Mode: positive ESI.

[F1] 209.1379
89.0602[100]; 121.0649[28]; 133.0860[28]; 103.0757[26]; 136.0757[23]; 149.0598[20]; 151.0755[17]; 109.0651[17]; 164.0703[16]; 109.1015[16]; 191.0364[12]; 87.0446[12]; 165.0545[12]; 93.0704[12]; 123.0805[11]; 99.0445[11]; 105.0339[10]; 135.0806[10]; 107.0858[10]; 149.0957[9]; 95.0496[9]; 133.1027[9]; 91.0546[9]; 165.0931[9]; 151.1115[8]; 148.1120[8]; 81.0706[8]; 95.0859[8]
C9H21O5+; most likely C9H20O5 as [M+H]+. No structure assigned. RT = 1.1 min.
Chance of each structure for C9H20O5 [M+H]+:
  COCCOCCOCCOCCO (0.23)
  3-[2-[2-(2-hydroxyethoxy)ethoxy]ethoxy]propan-1-ol, OCCCOCCOCCOCCO (in silico) (0.03)
  none of these (0.74)
Fragment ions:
  m/z 81.0706 C6H9+
  m/z 87.0446 C4H7O2+
  m/z 89.0602 C4H9O2+
  m/z 91.0546 C7H7+
  m/z 93.0704 C7H9+
  m/z 95.0496 C6H7O+
  m/z 95.0859 C7H11+
  m/z 99.0445 C5H7O2+
  m/z 103.0757 C5H11O2+
  m/z 107.0858 C8H11+
  m/z 109.0651 C7H9O+
  m/z 109.1015 C8H13+
  m/z 121.0649 C8H9O+ loss of CH12O4
  m/z 123.0805 C8H11O+ loss of CH10O4

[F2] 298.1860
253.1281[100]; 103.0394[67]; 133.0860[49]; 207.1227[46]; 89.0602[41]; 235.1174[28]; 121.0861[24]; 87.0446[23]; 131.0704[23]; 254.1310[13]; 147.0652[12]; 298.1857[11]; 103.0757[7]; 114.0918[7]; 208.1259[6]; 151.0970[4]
C12H28NO7+; most likely C12H24O7 as [M+NH4]+. No structure assigned. Class: Carboxylic acids and derivatives. RT = 1.0 min.
Chance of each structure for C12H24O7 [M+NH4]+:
  CCOC(=O)COCCOCCOCCOCCO (0.48)
  none of these (0.52)
Fragment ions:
  m/z 87.0446 C4H7O2+
  m/z 89.0602 C4H9O2+
  m/z 103.0394 C4H7O3+
  m/z 103.0757 C5H11O2+
  m/z 121.0861 C5H13O3+
  m/z 131.0704 C6H11O3+
  m/z 147.0652 C6H11O4+
  m/z 151.0970 C6H15O4+
  m/z 207.1227 C9H19O5+ loss of C3H9NO2
  m/z 235.1174 C10H19O6+ loss of C2H9NO
  m/z 253.1281 C10H21O7+ loss of C2H7N
  m/z 298.1857 precursor

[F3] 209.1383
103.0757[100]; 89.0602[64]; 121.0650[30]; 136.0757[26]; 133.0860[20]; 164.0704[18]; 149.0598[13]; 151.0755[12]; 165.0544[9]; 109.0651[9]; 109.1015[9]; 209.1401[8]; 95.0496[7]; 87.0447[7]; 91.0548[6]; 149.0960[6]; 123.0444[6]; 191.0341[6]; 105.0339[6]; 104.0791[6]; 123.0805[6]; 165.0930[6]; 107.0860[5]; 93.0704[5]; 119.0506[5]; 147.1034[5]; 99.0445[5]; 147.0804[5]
C9H21O5+; most likely C9H20O5 as [M+H]+. No structure assigned. RT = 1.2 min.
Chance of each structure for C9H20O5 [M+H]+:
  COCCOCCOCCOCCO (0.42)
  none of these (0.58)
Fragment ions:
  m/z 87.0447 C4H7O2+
  m/z 89.0602 C4H9O2+
  m/z 91.0548 C7H7+
  m/z 93.0704 C7H9+
  m/z 95.0496 C6H7O+
  m/z 99.0445 C5H7O2+
  m/z 103.0757 C5H11O2+
  m/z 107.0860 C8H11+
  m/z 109.0651 C7H9O+
  m/z 109.1015 C8H13+
  m/z 121.0650 C8H9O+ loss of CH12O4
  m/z 123.0805 C8H11O+ loss of CH10O4
  m/z 209.1401 precursor

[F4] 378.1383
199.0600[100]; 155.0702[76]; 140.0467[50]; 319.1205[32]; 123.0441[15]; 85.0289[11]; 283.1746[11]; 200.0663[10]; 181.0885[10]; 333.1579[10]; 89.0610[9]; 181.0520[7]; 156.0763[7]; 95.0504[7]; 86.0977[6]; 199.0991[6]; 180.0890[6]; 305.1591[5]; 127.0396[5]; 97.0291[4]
[M+NH4]+ of C15H20O10: Glucosyringic acid, COc1cc(C(=O)O)cc(OC)c1OC1OC(CO)C(O)C(O)C1O, or an isomer much like it. RT = 1.1 min.
Chance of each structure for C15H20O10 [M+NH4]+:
  Glucosyringic acid, COc1cc(C(=O)O)cc(OC)c1OC1OC(CO)C(O)C(O)C1O (0.39)
  Benzoic acid + 1O, 2MeO, O-Hex, COc1cc(C(=O)OC2OC(CO)C(O)C(O)C2O)cc(OC)c1O (0.12)
  none of these (0.49)
Fragment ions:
  m/z 85.0289 C4H5O2+
  m/z 97.0291 C5H5O2+
  m/z 123.0441 C7H7O2+
  m/z 127.0396 C6H7O3+
  m/z 140.0467 C7H8O3+•
  m/z 155.0702 C8H11O3+
  m/z 181.0885 C13H11N+•
  m/z 199.0600 C9H11O5+

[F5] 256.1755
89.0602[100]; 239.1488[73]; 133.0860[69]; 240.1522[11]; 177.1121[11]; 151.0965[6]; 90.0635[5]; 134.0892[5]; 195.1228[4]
pentaethylene glycol, OCCOCCOCCOCCOCCO; C10H22O6, [M+NH4]+. No standard was run. RT = 1.0 min.
Chance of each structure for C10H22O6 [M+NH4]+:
  pentaethylene glycol, OCCOCCOCCOCCOCCO (0.91)
  none of these (0.09)
Fragment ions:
  m/z 89.0602 C4H9O2+ (*CCOCCO)
  m/z 151.0965 C6H15O4+ (*OCCOCCOCCO)
  m/z 195.1228 C8H19O5+ (*OCCOCCOCCOCCO)
  m/z 239.1488 C10H23O6+ loss of NH3

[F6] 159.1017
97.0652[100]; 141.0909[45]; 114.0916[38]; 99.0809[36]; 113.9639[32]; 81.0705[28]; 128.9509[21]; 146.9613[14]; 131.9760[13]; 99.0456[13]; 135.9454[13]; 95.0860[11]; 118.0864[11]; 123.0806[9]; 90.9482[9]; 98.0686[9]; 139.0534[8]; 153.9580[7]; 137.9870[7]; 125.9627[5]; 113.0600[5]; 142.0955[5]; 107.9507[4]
C8H15O3+; most likely C8H14O3 as [M+H]+. No structure assigned. RT = 1.1 min.
Fragment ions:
  m/z 81.0705 C6H9+ loss of C2H6O3
  m/z 95.0860 C7H11+ loss of CH2O2 + H2O
  m/z 97.0652 C6H9O+ loss of C2H6O2
  m/z 99.0809 C6H11O+ loss of C2H4O2
  m/z 113.0600 C6H9O2+ loss of C2H6O
  m/z 123.0806 C8H11O+ loss of 2 H2O
  m/z 141.0909 C8H13O2+ loss of H2O

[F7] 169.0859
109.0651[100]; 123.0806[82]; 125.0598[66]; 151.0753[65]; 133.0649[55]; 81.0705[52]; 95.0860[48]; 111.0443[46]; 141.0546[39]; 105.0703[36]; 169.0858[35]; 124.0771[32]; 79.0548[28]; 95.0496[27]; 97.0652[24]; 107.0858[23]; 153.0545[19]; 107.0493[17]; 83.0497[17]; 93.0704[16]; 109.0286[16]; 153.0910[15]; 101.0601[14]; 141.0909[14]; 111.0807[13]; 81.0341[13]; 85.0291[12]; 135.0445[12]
The ion is C9H13O3+. RT = 1.2 min.
Fragment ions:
  m/z 79.0548 C6H7+ loss of C3H6O3
  m/z 81.0341 C5H5O+ loss of C4H8O2
  m/z 81.0705 C6H9+ loss of C3H4O3
  m/z 83.0497 C5H7O+ loss of C4H6O2
  m/z 85.0291 C4H5O2+ loss of C5H8O
  m/z 93.0704 C7H9+ loss of C2H4O3
  m/z 95.0496 C6H7O+ loss of C3H6O2
  m/z 95.0860 C7H11+ loss of C2H2O3
  m/z 97.0652 C6H9O+ loss of C3H4O2
  m/z 101.0601 C5H9O2+ loss of C4H4O
  m/z 105.0703 C8H9+ loss of CH2O2 + H2O
  m/z 107.0493 C7H7O+ loss of C2H6O2
  m/z 107.0858 C8H11+ loss of CH2O3
  m/z 109.0286 C6H5O2+ loss of C3H8O
  m/z 109.0651 C7H9O+ loss of C2H4O2
  m/z 111.0443 C6H7O2+ loss of C3H6O
  m/z 111.0807 C7H11O+ loss of C2H2O2
  m/z 123.0806 C8H11O+ loss of CH2O2
  m/z 125.0598 C7H9O2+ loss of C2H4O
  m/z 133.0649 C9H9O+ loss of 2 H2O
  m/z 135.0445 C8H7O2+ loss of CH6O
  m/z 141.0546 C7H9O3+ loss of C2H4
  m/z 141.0909 C8H13O2+ loss of CO
  m/z 151.0753 C9H11O2+ loss of H2O
  m/z 153.0545 C8H9O3+ loss of CH4
  m/z 169.0858 precursor

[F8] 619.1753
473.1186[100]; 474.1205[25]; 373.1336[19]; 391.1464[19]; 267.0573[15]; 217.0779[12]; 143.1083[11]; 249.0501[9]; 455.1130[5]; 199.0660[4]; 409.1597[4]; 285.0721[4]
Unknown. RT = 1.0 min

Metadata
Listed for the study as a whole: Homo sapiens, environmental samples
Instrument: Orbitrap (Q-Exactive)
Preparation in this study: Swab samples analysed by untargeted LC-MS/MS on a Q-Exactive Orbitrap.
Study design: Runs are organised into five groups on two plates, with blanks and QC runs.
Sample metadata: material: swab
Repository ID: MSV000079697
